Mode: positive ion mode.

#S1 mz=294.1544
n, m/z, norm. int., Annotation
1, 85.029, 125, C4H5O2+
2, 86.097, 108, C5H12N+
3, 97.028, 1000, C5H5O2+
4, 101.060, 326, C5H9O2+
5, 115.039, 300, C5H7O3+
6, 127.039, 192, C6H7O3+
7, 132.102, 109, C6H14NO2+
8, 198.112, 112, C10H16NO3+
9, 230.139, 97, C11H20NO4+
10, 241.071, 121, 
11, 244.118, 122, C11H18NO5+
12, 258.133, 125, C12H20NO5+
13, 259.081, 127, 
14, 276.144, 214, C12H22NO6+
Assignment: Likely formula C12H23NO7 ([M+H]+, ion C12H24NO7+). tR 1.4 min.

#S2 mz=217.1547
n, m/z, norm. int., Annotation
1, 97.028, 696, C5H5O2+
2, 99.044, 930, C5H7O2+
3, 101.060, 462, C5H9O2+
4, 111.044, 187, C6H7O2+
5, 112.076, 889, C6H10NO+
6, 114.091, 482, C6H12NO+
7, 117.055, 337, C5H9O3+
8, 118.086, 458, C5H12NO2+
9, 127.039, 235, 
10, 139.039, 243, 
11, 157.134, 502, C8H17N2O+
12, 171.150, 222, C9H19N2O+
13, 175.108, 160, C7H15N2O3+
14, 217.155, 1000, C10H21N2O3+ precursor
Assignment: Likely formula C10H20N2O3 ([M+H]+, ion C10H21N2O3+). tR 1.3 min.

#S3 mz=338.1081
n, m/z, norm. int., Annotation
1, 101.023, 61, C4H5O3+
2, 111.044, 349, C6H7O2+
3, 129.018, 49, C5H5O4+
4, 129.055, 1000, C6H9O3+
5, 141.018, 78, C6H5O4+
6, 157.013, 173, C6H5O5+
7, 171.065, 59, C8H11O4+
8, 175.024, 51, C6H7O6+
9, 183.065, 57, C9H11O4+
10, 199.060, 64, C9H11O5+
11, 201.076, 61, C9H13O5+
12, 215.055, 139, C9H11O6+
13, 285.060, 161, C12H13O8+
14, 303.071, 210, C12H15O9+
Assignment: The ion is C12H20NO10+. tR 1.3 min.

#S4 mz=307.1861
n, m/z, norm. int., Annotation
1, 84.081, 184, C5H10N+
2, 114.091, 267, C6H12NO+
3, 157.134, 132, C8H17N2O+
4, 166.086, 190, C9H12NO2+
5, 179.118, 147, C10H15N2O+
6, 180.102, 1000, C10H14NO2+
7, 211.144, 599, C11H19N2O2+
8, 225.125, 150, 
9, 225.160, 478, C12H21N2O2+
10, 239.139, 595, C12H19N2O3+
11, 253.155, 143, C13H21N2O3+
12, 257.150, 775, C12H21N2O4+
13, 275.160, 785, C12H23N2O5+
14, 289.175, 218, C13H25N2O5+
Assignment: Formula only (level 4): C13H26N2O6, [M+H]+. tR 1.4 min.

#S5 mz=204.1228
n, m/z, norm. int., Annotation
1, 84.045, 51, C4H6NO+
2, 90.055, 134, C3H8NO2+
3, 98.097, 91, C6H12N+
4, 102.055, 45, C4H8NO2+
5, 112.112, 58, C7H14N+
6, 130.050, 120, C5H8NO3+
7, 144.066, 47, C6H10NO3+
8, 148.061, 40, 
9, 158.118, 1000, C8H16NO2+
10, 204.123, 42, C9H18NO4+ precursor
Assignment: The ion is C9H18NO4+. Likely class: Carboxylic acids and derivatives. tR 1.3 min.

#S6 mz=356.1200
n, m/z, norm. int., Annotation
1, 83.049, 65, C5H7O+
2, 85.029, 68, C4H5O2+
3, 97.028, 59, C5H5O2+
4, 99.044, 132, C5H7O2+
5, 111.044, 259, C6H7O2+
6, 127.039, 132, C6H7O3+
7, 129.055, 1000, C6H9O3+
8, 141.055, 206, C7H9O3+
9, 145.049, 95, C6H9O4+
10, 157.013, 108, C6H5O5+
11, 159.065, 326, C7H11O4+
12, 257.065, 67, C11H13O7+
13, 285.060, 210, C12H13O8+
14, 303.071, 212, C12H15O9+
Assignment: Likely formula C12H18O11 ([M+NH4]+, ion C12H22NO11+). tR 1.4 min.

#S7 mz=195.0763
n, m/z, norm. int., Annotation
1, 125.071, 498, C6H9N2O+
2, 136.047, 17, 
3, 153.066, 101, C7H9N2O2+
4, 171.076, 17, 
5, 195.076, 1000, C9H11N2O3+ precursor
Assignment: The ion is C9H11N2O3+. tR 1.3 min.

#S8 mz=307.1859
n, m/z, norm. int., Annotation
1, 84.081, 159, C5H10N+
2, 114.091, 275, C6H12NO+
3, 157.134, 150, C8H17N2O+
4, 166.086, 458, C9H12NO2+
5, 179.118, 150, C10H15N2O+
6, 180.102, 1000, C10H14NO2+
7, 211.144, 551, C11H19N2O2+
8, 225.124, 350, C11H17N2O3+
9, 225.160, 439, C12H21N2O2+
10, 239.139, 664, C12H19N2O3+
11, 253.155, 171, C13H21N2O3+
12, 257.149, 702, C12H21N2O4+
13, 275.160, 703, C12H23N2O5+
14, 289.175, 231, C13H25N2O5+
Assignment: Formula only (level 4): C13H26N2O6, [M+H]+. tR 1.3 min.

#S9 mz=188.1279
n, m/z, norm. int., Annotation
1, 84.045, 42, C4H6NO+
2, 86.060, 150, C4H8NO+
3, 86.097, 217, C5H12N+
4, 110.096, 73, C7H12N+
5, 116.071, 124, C5H10NO2+
6, 128.071, 32, 
7, 128.107, 75, C7H14NO+
8, 132.066, 202, C5H10NO3+
9, 142.123, 1000, C8H16NO+
10, 160.133, 116, C8H18NO2+
11, 188.128, 186, C9H18NO3+ precursor
Assignment: The ion is C9H18NO3+. Likely class: Carboxylic acids and derivatives. tR 1.4 min.
Structure candidates for C9H19NO4 [M+H-H2O]+, most likely first: CC(C)CC(NC(C)C(O)O)C(=O)O 0.15; CCC(C)C(NC(C)C(O)O)C(=O)O 0.03; other 0.82

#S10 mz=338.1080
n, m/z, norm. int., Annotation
1, 83.049, 50, C5H7O+
2, 101.023, 63, C4H5O3+
3, 111.044, 348, C6H7O2+
4, 115.003, 50, C4H3O4+
5, 129.055, 1000, C6H9O3+
6, 141.018, 46, C6H5O4+
7, 157.013, 167, C6H5O5+
8, 171.065, 59, C8H11O4+
9, 183.065, 58, C9H11O4+
10, 199.060, 64, C9H11O5+
11, 201.076, 61, C9H13O5+
12, 215.055, 150, C9H11O6+
13, 285.060, 159, C12H13O8+
14, 303.071, 205, C12H15O9+
Assignment: The ion is C12H20NO10+. tR 1.4 min.

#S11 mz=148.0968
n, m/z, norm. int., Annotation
1, 85.065, 1000, C5H9O+
2, 113.060, 583, C6H9O2+
3, 131.070, 206, C6H11O3+
Assignment: The ion is C6H14NO3+. tR 1.4 min.

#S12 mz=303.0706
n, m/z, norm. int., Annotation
1, 83.049, 217, C5H7O+
2, 85.029, 110, C4H5O2+
3, 101.023, 127, C4H5O3+
4, 111.008, 92, C5H3O3+
5, 111.044, 979, C6H7O2+
6, 115.002, 112, C4H3O4+
7, 129.018, 125, C5H5O4+
8, 129.055, 1000, C6H9O3+
9, 157.013, 199, C6H5O5+
10, 225.039, 91, C10H9O6+
11, 225.160, 165, 
12, 239.055, 86, C11H11O6+
13, 243.050, 134, C10H11O7+
14, 285.060, 105, C12H13O8+
Assignment: The ion is C12H15O9+. tR 1.4 min.

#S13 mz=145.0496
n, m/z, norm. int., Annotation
1, 81.034, 250, C5H5O+
2, 83.049, 158, C5H7O+
3, 85.029, 1000, C4H5O2+
4, 97.028, 179, C5H5O2+
5, 99.044, 347, C5H7O2+
6, 99.063, 79, 
7, 109.028, 102, C6H5O2+
8, 127.039, 529, C6H7O3+
9, 145.050, 234, C6H9O4+ precursor
Assignment: The ion is C6H9O4+. tR 1.3 min.

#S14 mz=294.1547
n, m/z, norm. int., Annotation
1, 85.029, 166, C4H5O2+
2, 86.097, 344, C5H12N+
3, 97.028, 1000, C5H5O2+
4, 101.060, 597, C5H9O2+
5, 115.039, 299, C5H7O3+
6, 127.039, 240, C6H7O3+
7, 128.107, 234, C7H14NO+
8, 132.102, 337, C6H14NO2+
9, 174.112, 199, C8H16NO3+
10, 198.113, 216, C10H16NO3+
11, 230.139, 316, C11H20NO4+
12, 244.118, 236, C11H18NO5+
13, 258.133, 348, C12H20NO5+
14, 276.144, 486, C12H22NO6+
Assignment: Likely formula C12H23NO7 ([M+H]+, ion C12H24NO7+). tR 1.3 min.

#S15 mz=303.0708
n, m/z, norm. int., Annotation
1, 83.049, 248, C5H7O+
2, 101.023, 123, C4H5O3+
3, 111.008, 122, C5H3O3+
4, 111.044, 985, C6H7O2+
5, 129.018, 192, C5H5O4+
6, 129.055, 1000, C6H9O3+
7, 141.018, 102, C6H5O4+
8, 157.013, 212, C6H5O5+
9, 183.065, 105, C9H11O4+
10, 225.040, 102, C10H9O6+
11, 225.159, 145, 
12, 243.049, 132, C10H11O7+
13, 285.060, 120, C12H13O8+
14, 303.068, 100, C12H15O9+ precursor
Assignment: The ion is C12H15O9+. tR 1.3 min.

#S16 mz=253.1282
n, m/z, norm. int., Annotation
1, 81.034, 37, 
2, 85.029, 1000, C4H5O2+
3, 91.039, 47, C3H7O3+
4, 97.028, 235, C5H5O2+
5, 99.044, 51, C5H7O2+
6, 109.028, 96, C6H5O2+
7, 127.039, 309, C6H7O3+
8, 145.050, 253, 
Assignment: Likely formula C10H20O7 ([M+H]+, ion C10H21O7+). tR 1.5 min.

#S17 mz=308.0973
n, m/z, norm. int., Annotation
1, 83.049, 137, C5H7O+
2, 84.045, 304, C4H6NO+
3, 109.028, 144, C6H5O2+
4, 111.044, 1000, C6H7O2+
5, 116.071, 256, C5H10NO2+
6, 158.081, 140, C7H12NO3+
7, 186.076, 153, C8H12NO4+
8, 212.055, 133, C9H10NO5+
9, 216.087, 176, C9H14NO5+
10, 228.087, 299, C10H14NO5+
11, 244.082, 210, C10H14NO6+
12, 272.076, 194, C11H14NO7+
13, 290.087, 610, C11H16NO8+
14, 308.094, 190, 
Assignment: The ion is C11H18NO9+. tR 1.5 min.

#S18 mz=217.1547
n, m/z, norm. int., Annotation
1, 81.034, 139, C5H5O+
2, 84.045, 134, C4H6NO+
3, 97.028, 348, C5H5O2+
4, 99.044, 1000, C5H7O2+
5, 101.060, 408, C5H9O2+
6, 112.076, 648, C6H10NO+
7, 117.055, 689, C5H9O3+
8, 118.086, 511, C5H12NO2+
9, 127.039, 178, 
10, 130.050, 474, C5H8NO3+
11, 157.097, 131, C7H13N2O2+
12, 157.134, 146, C8H17N2O+
13, 171.149, 279, C9H19N2O+
14, 217.155, 663, C10H21N2O3+ precursor
Assignment: Likely formula C10H20N2O3 ([M+H]+, ion C10H21N2O3+). tR 1.4 min.

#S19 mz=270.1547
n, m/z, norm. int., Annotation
1, 81.034, 36, 
2, 85.029, 1000, C4H5O2+
3, 91.039, 43, C3H7O3+
4, 97.028, 228, C5H5O2+
5, 99.044, 135, C5H7O2+
6, 109.028, 92, C6H5O2+
7, 117.055, 152, C5H9O3+
8, 127.039, 394, C6H7O3+
9, 145.050, 475, C6H9O4+
10, 163.060, 126, 
11, 253.128, 31, 
Assignment: Likely formula C10H20O7 ([M+NH4]+, ion C10H24NO7+). tR 1.5 min.

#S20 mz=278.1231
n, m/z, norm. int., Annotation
1, 81.034, 66, C5H5O+
2, 84.081, 462, C5H10N+
3, 102.091, 116, C5H12NO+
4, 103.039, 33, 
5, 130.086, 280, C6H12NO2+
6, 131.034, 32, 
7, 214.107, 91, C10H16NO4+
8, 232.118, 1000, C10H18NO5+
9, 260.113, 45, C11H18NO6+
10, 278.121, 146, C11H20NO7+ precursor
Assignment: Likely formula C11H19NO7 ([M+H]+, ion C11H20NO7+). Likely class: Carboxylic acids and derivatives. tR 1.4 min.

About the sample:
Source: Serratia plymuthica
Mass spectrometer: Q-Exactive
Preparation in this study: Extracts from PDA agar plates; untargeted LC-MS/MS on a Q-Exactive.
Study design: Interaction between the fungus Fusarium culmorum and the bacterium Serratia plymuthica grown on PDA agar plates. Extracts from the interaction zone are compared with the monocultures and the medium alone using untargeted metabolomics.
Treatment: monoculture
Medium: PDA agar
Dataset: Fusarium - Serratia Interaction
